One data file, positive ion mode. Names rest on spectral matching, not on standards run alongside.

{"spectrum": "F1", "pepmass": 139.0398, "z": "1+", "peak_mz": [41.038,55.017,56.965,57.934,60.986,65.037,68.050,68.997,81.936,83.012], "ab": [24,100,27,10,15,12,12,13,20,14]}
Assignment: Ion formula C7H7O3+; adduct and structure open. Elutes at 2.0 min.
Fragment ions: 41.038: C3H5+ loss of C4H2O3 | 55.017: C3H3O+ loss of C4H4O2 | 65.037: C5H5+ loss of C2H2O3 | 68.997: C3HO2+ loss of C4H6O | 83.012: C4H3O2+ loss of C3H4O
Possible structures for C7H6O3 [M+H]+ (probability): C#CCOC(=O)C=CC=O (in silico) 0.12 | not listed 0.88

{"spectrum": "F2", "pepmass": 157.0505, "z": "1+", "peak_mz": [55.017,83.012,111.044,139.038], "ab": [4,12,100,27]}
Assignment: Ion C7H9O4+, likely [M+H]+ of C7H8O4; structure open. Elutes at 2.0 min.
Fragment ions: 55.017: C3H3O+ | 83.012: C4H3O2+ loss of C3H6O2 | 111.044: C6H7O2+ loss of CH2O2 | 139.038: C7H7O3+ loss of H2O
Possible structures for C7H8O4 [M+H]+ (probability): Deoxypatulinic acid, O=C(O)CC1=COCCC1=O 0.24 | 4,7-dioxohept-5-enoic acid, O=CC=CC(=O)CCC(=O)O 0.07 | not listed 0.69

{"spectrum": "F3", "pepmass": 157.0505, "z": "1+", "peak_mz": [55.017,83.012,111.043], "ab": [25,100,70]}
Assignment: Ion C7H9O4+, likely [M+H]+ of C7H8O4; structure open. Elutes at 2.0 min.
Fragment ions: 55.017: C3H3O+ | 83.012: C4H3O2+ loss of C3H6O2 | 111.043: C6H7O2+ loss of CH2O2
Possible structures for C7H8O4 [M+H]+ (probability): Deoxypatulinic acid, O=C(O)CC1=COCCC1=O 0.08 | 4,7-dioxohept-5-enoic acid, O=CC=CC(=O)CCC(=O)O 0.05 | not listed 0.87

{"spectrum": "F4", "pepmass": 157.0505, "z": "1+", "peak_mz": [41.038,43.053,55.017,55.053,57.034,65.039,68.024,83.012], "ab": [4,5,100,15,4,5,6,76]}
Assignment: Ion C7H9O4+, likely [M+H]+ of C7H8O4; structure open. Elutes at 2.0 min.
Fragment ions: 41.038: C3H5+ | 43.053: C3H7+ | 55.017: C3H3O+ | 55.053: C4H7+ | 57.034: C3H5O+ | 65.039: C5H5+ loss of C2H4O4 | 83.012: C4H3O2+ loss of C3H6O2

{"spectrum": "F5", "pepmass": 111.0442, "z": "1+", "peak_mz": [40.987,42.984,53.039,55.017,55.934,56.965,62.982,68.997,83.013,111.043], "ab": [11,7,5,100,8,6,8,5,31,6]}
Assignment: Ion formula C6H7O2+; adduct and structure open. Elutes at 2.0 min.
Fragment ions: 53.039: C4H5+ loss of C2H2O2 | 55.017: C3H3O+ loss of C3H4O | 68.997: C3HO2+ loss of C3H6 | 83.013: C4H3O2+ loss of C2H4 | 111.043: C6H7O2+ (precursor)
Possible structures for C6H8O3 [M+H-H2O]+ (probability): 3,4-dihydro-2H-pyran-5-carboxylic acid, O=C(O)C1=COCCC1 0.14 | O=C1CCOC=C1CO (in silico) 0.09 | not listed 0.77

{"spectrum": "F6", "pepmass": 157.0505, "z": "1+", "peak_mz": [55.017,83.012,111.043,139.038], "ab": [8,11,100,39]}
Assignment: Ion C7H9O4+, likely [M+H]+ of C7H8O4; structure open. Elutes at 2.0 min.
Fragment ions: 55.017: C3H3O+ | 83.012: C4H3O2+ loss of C3H6O2 | 111.043: C6H7O2+ loss of CH2O2 | 139.038: C7H7O3+ loss of H2O
Possible structures for C7H8O4 [M+H]+ (probability): Deoxypatulinic acid, O=C(O)CC1=COCCC1=O 0.24 | 4,7-dioxohept-5-enoic acid, O=CC=CC(=O)CCC(=O)O 0.07 | not listed 0.69

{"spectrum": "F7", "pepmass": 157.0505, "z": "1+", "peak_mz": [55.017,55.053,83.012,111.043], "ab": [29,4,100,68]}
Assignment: Ion C7H9O4+, likely [M+H]+ of C7H8O4; structure open. Elutes at 2.0 min.
Fragment ions: 55.017: C3H3O+ | 55.053: C4H7+ | 83.012: C4H3O2+ loss of C3H6O2 | 111.043: C6H7O2+ loss of CH2O2
Possible structures for C7H8O4 [M+H]+ (probability): Deoxypatulinic acid, O=C(O)CC1=COCCC1=O 0.23 | 4,7-dioxohept-5-enoic acid, O=CC=CC(=O)CCC(=O)O 0.07 | not listed 0.70

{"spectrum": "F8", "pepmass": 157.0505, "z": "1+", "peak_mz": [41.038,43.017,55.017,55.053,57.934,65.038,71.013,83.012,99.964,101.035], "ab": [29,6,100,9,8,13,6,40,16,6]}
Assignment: Ion C7H9O4+, likely [M+H]+ of C7H8O4; structure open. Elutes at 2.0 min.
Fragment ions: 41.038: C3H5+ | 43.017: C2H3O+ | 55.017: C3H3O+ | 55.053: C4H7+ | 65.038: C5H5+ loss of C2H4O4 | 71.013: C3H3O2+ loss of C4H6O2 | 83.012: C4H3O2+ loss of C3H6O2

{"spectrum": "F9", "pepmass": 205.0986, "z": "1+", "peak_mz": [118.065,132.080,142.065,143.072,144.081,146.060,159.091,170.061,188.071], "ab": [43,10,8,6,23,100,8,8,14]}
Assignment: [M+H]+ of Tryptophan (C11H12N2O2); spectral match. c12ccccc1[nH]cc2CC(N)C(=O)O. Elutes at 2.0 min.
Fragment ions: 118.065: C8H8N+ (piece *c1c[nH]c2ccccc12) | 132.080: C9H10N+ (piece *Cc1c[nH]c2ccccc12) | 142.065: C10H8N+ loss of CH5NO2 | 144.081: C10H10N+ loss of CH3NO2 | 146.060: C9H8NO+ loss of C2H5NO | 159.091: C10H11N2+ tryptophan immonium | 170.061: C11H8NO+ loss of H2O + NH3 | 188.071: C11H10NO2+ loss of NH3

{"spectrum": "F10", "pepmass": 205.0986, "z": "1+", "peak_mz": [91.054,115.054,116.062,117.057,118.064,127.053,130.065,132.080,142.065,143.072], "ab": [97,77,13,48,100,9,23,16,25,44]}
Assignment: [M+H]+, C11H12N2O2, NC(Cc1c[nH]c2ccccc12)C(=O)O, Tryptophan [level 2]. Elutes at 2.1 min.
Fragment ions: 91.054: C7H7+ | 115.054: C9H7+ loss of C2H6N2O2 | 118.064: C8H8N+ (piece *c1c[nH]c2ccccc12) | 127.053: C10H7+ loss of CH6N2O2 | 130.065: C9H8N+ indolylmethyl (quinolinium) | 132.080: C9H10N+ (piece *Cc1c[nH]c2ccccc12) | 142.065: C10H8N+ loss of CH5NO2

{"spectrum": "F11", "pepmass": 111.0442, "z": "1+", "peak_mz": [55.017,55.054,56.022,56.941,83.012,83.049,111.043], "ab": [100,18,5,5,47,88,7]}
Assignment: Tentative composition C6H7O2+. Elutes at 2.1 min.
Fragment ions: 55.017: C3H3O+ loss of C3H4O | 55.054: C4H7+ loss of C2O2 | 83.012: C4H3O2+ loss of C2H4 | 83.049: C5H7O+ loss of CO | 111.043: C6H7O2+ (precursor)

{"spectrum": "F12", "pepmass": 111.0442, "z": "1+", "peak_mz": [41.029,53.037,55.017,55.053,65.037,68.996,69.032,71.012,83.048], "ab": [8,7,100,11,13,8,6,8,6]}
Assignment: Tentative composition C6H7O2+. Elutes at 2.1 min.
Fragment ions: 53.037: C4H5+ loss of C2H2O2 | 55.017: C3H3O+ loss of C3H4O | 55.053: C4H7+ loss of C2O2 | 65.037: C5H5+ loss of CH2O2 | 68.996: C3HO2+ loss of C3H6 | 69.032: C4H5O+ loss of C2H2O | 71.012: C3H3O2+ loss of C3H4 | 83.048: C5H7O+ loss of CO

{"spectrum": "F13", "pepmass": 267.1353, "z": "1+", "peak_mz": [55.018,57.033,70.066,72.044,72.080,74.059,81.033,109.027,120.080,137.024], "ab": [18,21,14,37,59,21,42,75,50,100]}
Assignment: Ion C13H19N2O4+, likely [M+H]+ of C13H18N2O4; structure open. Elutes at 2.1 min.
Fragment ions: 55.018: C3H3O+ | 57.033: C3H5O+ | 70.066: C4H8N+ | 72.044: C3H6NO+ | 72.080: C4H10N+ | 74.059: C3H8NO+ | 81.033: C5H5O+ | 109.027: C6H5O2+ | 120.080: C8H10N+ | 137.024: C7H5O3+
Possible structures for C13H18N2O4 [M+H]+ (probability): CC(=O)NCCCCNC(=O)c1cccc(O)c1O (in silico) 0.19 | not listed 0.81

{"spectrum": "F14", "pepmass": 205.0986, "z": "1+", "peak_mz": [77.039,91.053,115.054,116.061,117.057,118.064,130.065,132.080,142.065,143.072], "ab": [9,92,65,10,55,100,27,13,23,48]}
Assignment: C11H12N2O2, seen as [M+H]+. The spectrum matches Tryptophan, NC(Cc1c[nH]c2ccccc12)C(=O)O (MSI level 2). Isomers are not excluded. Elutes at 2.1 min.
Fragment ions: 91.053: C7H7+ | 115.054: C9H7+ loss of C2H6N2O2 | 118.064: C8H8N+ (piece *c1c[nH]c2ccccc12) | 130.065: C9H8N+ indolylmethyl (quinolinium) | 132.080: C9H10N+ (piece *Cc1c[nH]c2ccccc12) | 142.065: C10H8N+ loss of CH5NO2

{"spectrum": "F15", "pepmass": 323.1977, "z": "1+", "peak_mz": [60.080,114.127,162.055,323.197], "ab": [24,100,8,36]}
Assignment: Ion formula C17H27N2O4+; adduct and structure open. Class: Carboxylic acids and derivatives. Elutes at 2.1 min.
Fragment ions: 60.080: C3H10N+ | 114.127: C7H16N+ | 162.055: C9H8NO2+ | 323.197: C17H27N2O4+ (precursor)

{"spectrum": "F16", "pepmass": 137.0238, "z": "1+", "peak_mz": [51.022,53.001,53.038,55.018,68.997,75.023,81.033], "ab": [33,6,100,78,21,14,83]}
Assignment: Ion formula C7H5O3+; adduct and structure open. Elutes at 2.1 min.
Fragment ions: 51.022: C4H3+ loss of C3H2O3 | 53.001: C3HO+ loss of C4H4O2 | 53.038: C4H5+ loss of C3O3 | 55.018: C3H3O+ loss of C4H2O2 | 68.997: C3HO2+ loss of C4H4O | 81.033: C5H5O+ loss of C2O2

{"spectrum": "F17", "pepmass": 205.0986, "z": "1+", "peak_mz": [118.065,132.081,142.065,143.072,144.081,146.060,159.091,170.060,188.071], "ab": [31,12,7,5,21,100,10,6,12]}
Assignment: Neutral formula C11H12N2O2 ([M+H]+); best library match Tryptophan, SMILES NC(Cc1c[nH]c2ccccc12)C(=O)O. Elutes at 2.1 min.
Fragment ions: 118.065: C8H8N+ (piece *c1c[nH]c2ccccc12) | 132.081: C9H10N+ (piece *Cc1c[nH]c2ccccc12) | 142.065: C10H8N+ loss of CH5NO2 | 144.081: C10H10N+ loss of CH3NO2 | 146.060: C9H8NO+ loss of C2H5NO | 159.091: C10H11N2+ tryptophan immonium | 170.060: C11H8NO+ loss of H2O + NH3 | 188.071: C11H10NO2+ loss of NH3

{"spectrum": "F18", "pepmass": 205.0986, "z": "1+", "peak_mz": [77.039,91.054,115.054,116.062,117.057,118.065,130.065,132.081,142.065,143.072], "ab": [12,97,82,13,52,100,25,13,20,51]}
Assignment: [M+H]+, C11H12N2O2, NC(Cc1c[nH]c2ccccc12)C(=O)O, Tryptophan [level 2]. Elutes at 2.1 min.
Fragment ions: 77.039: C6H5+ phenyl | 91.054: C7H7+ | 115.054: C9H7+ loss of C2H6N2O2 | 118.065: C8H8N+ (piece *c1c[nH]c2ccccc12) | 130.065: C9H8N+ indolylmethyl (quinolinium) | 132.081: C9H10N+ (piece *Cc1c[nH]c2ccccc12) | 142.065: C10H8N+ loss of CH5NO2

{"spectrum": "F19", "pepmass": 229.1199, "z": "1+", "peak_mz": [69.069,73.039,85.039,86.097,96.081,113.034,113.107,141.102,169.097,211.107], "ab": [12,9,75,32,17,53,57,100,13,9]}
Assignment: Ion C10H17N2O4+, likely [M+H]+ of C10H16N2O4; structure open. Elutes at 2.1 min.
Fragment ions: 69.069: C5H9+ | 73.039: C2H5N2O+ | 85.039: C3H5N2O+ | 86.097: C5H12N+ | 96.081: C6H10N+ | 113.034: C4H5N2O2+ | 113.107: C6H13N2+ | 141.102: C7H13N2O+ loss of C3H4O3 | 169.097: C8H13N2O2+ loss of C2H4O2 | 211.107: C10H15N2O3+ loss of H2O
Possible structures for C10H16N2O4 [M+H]+ (probability): 2-(5-butan-2-yl-3,6-dioxopiperazin-2-yl)acetic acid, CCC(C)C1NC(=O)C(CC(=O)O)NC1=O (in silico) 0.10 | CC(C)CC1NC(=O)C(CC(=O)O)NC1=O 0.09 | not listed 0.81

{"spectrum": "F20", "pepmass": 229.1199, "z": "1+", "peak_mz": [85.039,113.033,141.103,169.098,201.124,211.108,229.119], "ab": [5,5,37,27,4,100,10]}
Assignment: Ion C10H17N2O4+, likely [M+H]+ of C10H16N2O4; structure open. Elutes at 2.1 min.
Fragment ions: 85.039: C3H5N2O+ | 113.033: C4H5N2O2+ | 141.103: C7H13N2O+ loss of C3H4O3 | 169.098: C8H13N2O2+ loss of C2H4O2 | 201.124: C9H17N2O3+ loss of CO | 211.108: C10H15N2O3+ loss of H2O | 229.119: C10H17N2O4+ (precursor)
Possible structures for C10H16N2O4 [M+H]+ (probability): CC(C)CC1NC(=O)C(CC(=O)O)NC1=O 0.21 | 2-(5-butan-2-yl-3,6-dioxopiperazin-2-yl)acetic acid, CCC(C)C1NC(=O)C(CC(=O)O)NC1=O (in silico) 0.04 | not listed 0.75

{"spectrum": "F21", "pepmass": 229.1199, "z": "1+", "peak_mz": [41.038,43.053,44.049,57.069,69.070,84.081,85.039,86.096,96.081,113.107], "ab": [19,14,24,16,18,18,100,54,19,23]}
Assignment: Ion C10H17N2O4+, likely [M+H]+ of C10H16N2O4; structure open. Elutes at 2.1 min.
Fragment ions: 41.038: C3H5+ | 43.053: C3H7+ | 44.049: C2H6N+ | 57.069: C4H9+ | 69.070: C5H9+ | 84.081: C5H10N+ | 85.039: C3H5N2O+ | 86.096: C5H12N+ | 96.081: C6H10N+ | 113.107: C6H13N2+
Possible structures for C10H16N2O4 [M+H]+ (probability): CC(C)CC1NC(=O)C(CC(=O)O)NC1=O 0.14 | not listed 0.86

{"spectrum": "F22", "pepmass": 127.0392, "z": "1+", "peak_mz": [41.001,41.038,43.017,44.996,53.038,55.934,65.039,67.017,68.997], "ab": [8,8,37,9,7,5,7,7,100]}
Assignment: Ion formula C6H7O3+; adduct and structure open. Elutes at 2.2 min.
Fragment ions: 41.001: C2HO+ loss of C4H6O2 | 41.038: C3H5+ loss of C3H2O3 | 43.017: C2H3O+ loss of C4H4O2 | 44.996: CHO2+ loss of C5H6O | 53.038: C4H5+ loss of C2H2O3 | 65.039: C5H5+ loss of CH2O3 | 67.017: C4H3O+ loss of C2H4O2 | 68.997: C3HO2+ loss of C3H6O

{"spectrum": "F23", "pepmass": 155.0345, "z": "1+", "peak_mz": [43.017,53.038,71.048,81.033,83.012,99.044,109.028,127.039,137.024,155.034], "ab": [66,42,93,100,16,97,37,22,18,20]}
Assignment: Ion C7H7O4+, likely [M+H]+ of C7H6O4; structure open. Class: Pyrans. Elutes at 2.2 min.
Fragment ions: 43.017: C2H3O+ | 53.038: C4H5+ | 71.048: C4H7O+ loss of C3O3 | 81.033: C5H5O+ loss of C2H2O3 | 83.012: C4H3O2+ loss of C3H4O2 | 99.044: C5H7O2+ loss of C2O2 | 109.028: C6H5O2+ loss of CH2O2 | 127.039: C6H7O3+ loss of CO | 137.024: C7H5O3+ loss of H2O | 155.034: C7H7O4+ (precursor)
Possible structures for C7H6O4 [M+H]+ (probability): Terreic acid, CC1=C(O)C(=O)C2OC2C1=O 0.15 | patulin, O=C1C=C2C(=CCOC2O)O1 0.08 | neopatulin, O=C1C=C2COC(O)C=C2O1 0.04 | not listed 0.73

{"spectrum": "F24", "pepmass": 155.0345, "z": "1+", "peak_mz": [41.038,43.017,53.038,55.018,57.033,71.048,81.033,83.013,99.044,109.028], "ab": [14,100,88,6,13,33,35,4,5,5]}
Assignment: Ion C7H7O4+, likely [M+H]+ of C7H6O4; structure open. Elutes at 2.2 min.
Fragment ions: 41.038: C3H5+ | 43.017: C2H3O+ | 53.038: C4H5+ | 55.018: C3H3O+ | 57.033: C3H5O+ loss of C4H2O3 | 71.048: C4H7O+ loss of C3O3 | 81.033: C5H5O+ loss of C2H2O3 | 83.013: C4H3O2+ loss of C3H4O2 | 99.044: C5H7O2+ loss of C2O2 | 109.028: C6H5O2+ loss of CH2O2
Possible structures for C7H6O4 [M+H]+ (probability): Terreic acid, CC1=C(O)C(=O)C2OC2C1=O 0.07 | patulin, O=C1C=C2C(=CCOC2O)O1 0.05 | not listed 0.88

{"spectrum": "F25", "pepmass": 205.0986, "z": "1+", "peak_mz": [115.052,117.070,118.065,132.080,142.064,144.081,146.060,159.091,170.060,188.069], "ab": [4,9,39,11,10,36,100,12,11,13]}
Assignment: Neutral formula C11H12N2O2 ([M+H]+); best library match Tryptophan, SMILES NC(Cc1c[nH]c2ccccc12)C(=O)O. Elutes at 2.2 min.
Fragment ions: 117.070: C9H9+ loss of C2H4N2O2 | 118.065: C8H8N+ (piece *c1c[nH]c2ccccc12) | 132.080: C9H10N+ (piece *Cc1c[nH]c2ccccc12) | 142.064: C10H8N+ loss of CH5NO2 | 144.081: C10H10N+ loss of CH3NO2 | 146.060: C9H8NO+ loss of C2H5NO | 159.091: C10H11N2+ tryptophan immonium | 170.060: C11H8NO+ loss of H2O + NH3 | 188.069: C11H10NO2+ loss of NH3

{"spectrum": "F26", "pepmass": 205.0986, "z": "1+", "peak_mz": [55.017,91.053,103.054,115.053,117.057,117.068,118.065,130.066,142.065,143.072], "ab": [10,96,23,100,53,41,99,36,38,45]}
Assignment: Ion C11H13N2O2+, likely [M+H]+ of C11H12N2O2; structure open. Elutes at 2.2 min.
Fragment ions: 55.017: C3H3O+ | 91.053: C7H7+ | 103.054: C8H7+ | 115.053: C9H7+ loss of C2H6N2O2 | 118.065: C8H8N+ loss of C3H5NO2 | 130.066: C9H8N+ loss of C2H5NO2 | 142.065: C10H8N+ loss of CH5NO2
Possible structures for C11H12N2O2 [M+H]+ (probability): Tryptophan, NC(Cc1c[nH]c2ccccc12)C(=O)O 0.30 | not listed 0.70

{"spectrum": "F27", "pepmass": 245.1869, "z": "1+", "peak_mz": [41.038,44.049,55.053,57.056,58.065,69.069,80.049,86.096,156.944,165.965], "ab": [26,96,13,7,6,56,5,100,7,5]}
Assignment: Ion C12H25N2O3+, likely [M+H]+ of C12H24N2O3; structure open. Elutes at 2.2 min.
Fragment ions: 41.038: C3H5+ | 44.049: C2H6N+ | 55.053: C4H7+ | 58.065: C3H8N+ | 69.069: C5H9+ | 80.049: C5H6N+ | 86.096: C5H12N+

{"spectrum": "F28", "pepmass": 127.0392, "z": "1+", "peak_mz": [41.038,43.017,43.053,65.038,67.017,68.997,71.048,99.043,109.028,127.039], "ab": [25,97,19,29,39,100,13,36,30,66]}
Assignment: Ion formula C6H7O3+; adduct and structure open. Elutes at 2.2 min.
Fragment ions: 41.038: C3H5+ loss of C3H2O3 | 43.017: C2H3O+ loss of C4H4O2 | 43.053: C3H7+ loss of C3O3 | 65.038: C5H5+ loss of CH2O3 | 67.017: C4H3O+ loss of C2H4O2 | 68.997: C3HO2+ loss of C3H6O | 71.048: C4H7O+ loss of C2O2 | 99.043: C5H7O2+ loss of CO | 109.028: C6H5O2+ loss of H2O | 127.039: C6H7O3+ (precursor)

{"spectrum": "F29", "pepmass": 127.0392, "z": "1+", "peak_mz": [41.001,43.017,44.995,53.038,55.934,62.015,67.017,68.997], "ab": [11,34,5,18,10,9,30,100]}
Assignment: Ion formula C6H7O3+; adduct and structure open. Elutes at 2.2 min.
Fragment ions: 41.001: C2HO+ loss of C4H6O2 | 43.017: C2H3O+ loss of C4H4O2 | 53.038: C4H5+ loss of C2H2O3 | 67.017: C4H3O+ loss of C2H4O2 | 68.997: C3HO2+ loss of C3H6O

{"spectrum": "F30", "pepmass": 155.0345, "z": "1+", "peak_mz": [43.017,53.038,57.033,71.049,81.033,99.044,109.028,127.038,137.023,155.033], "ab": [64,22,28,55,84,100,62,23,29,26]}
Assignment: Ion C7H7O4+, likely [M+H]+ of C7H6O4; structure open. Class: Pyrans. Elutes at 2.2 min.
Fragment ions: 43.017: C2H3O+ | 53.038: C4H5+ | 57.033: C3H5O+ loss of C4H2O3 | 71.049: C4H7O+ loss of C3O3 | 81.033: C5H5O+ loss of C2H2O3 | 99.044: C5H7O2+ loss of C2O2 | 109.028: C6H5O2+ loss of CH2O2 | 127.038: C6H7O3+ loss of CO | 137.023: C7H5O3+ loss of H2O | 155.033: C7H7O4+ (precursor)
Possible structures for C7H6O4 [M+H]+ (probability): Terreic acid, CC1=C(O)C(=O)C2OC2C1=O 0.15 | patulin, O=C1C=C2C(=CCOC2O)O1 0.08 | neopatulin, O=C1C=C2COC(O)C=C2O1 0.04 | not listed 0.73

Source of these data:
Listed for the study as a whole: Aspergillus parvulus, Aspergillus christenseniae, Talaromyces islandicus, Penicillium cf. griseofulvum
Acquired on: 6545 Q-TOF LC/MS
Study: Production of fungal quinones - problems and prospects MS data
Keywords: Penicillium, quinones, toluquinone, terreic acid, anthraquinones
MassIVE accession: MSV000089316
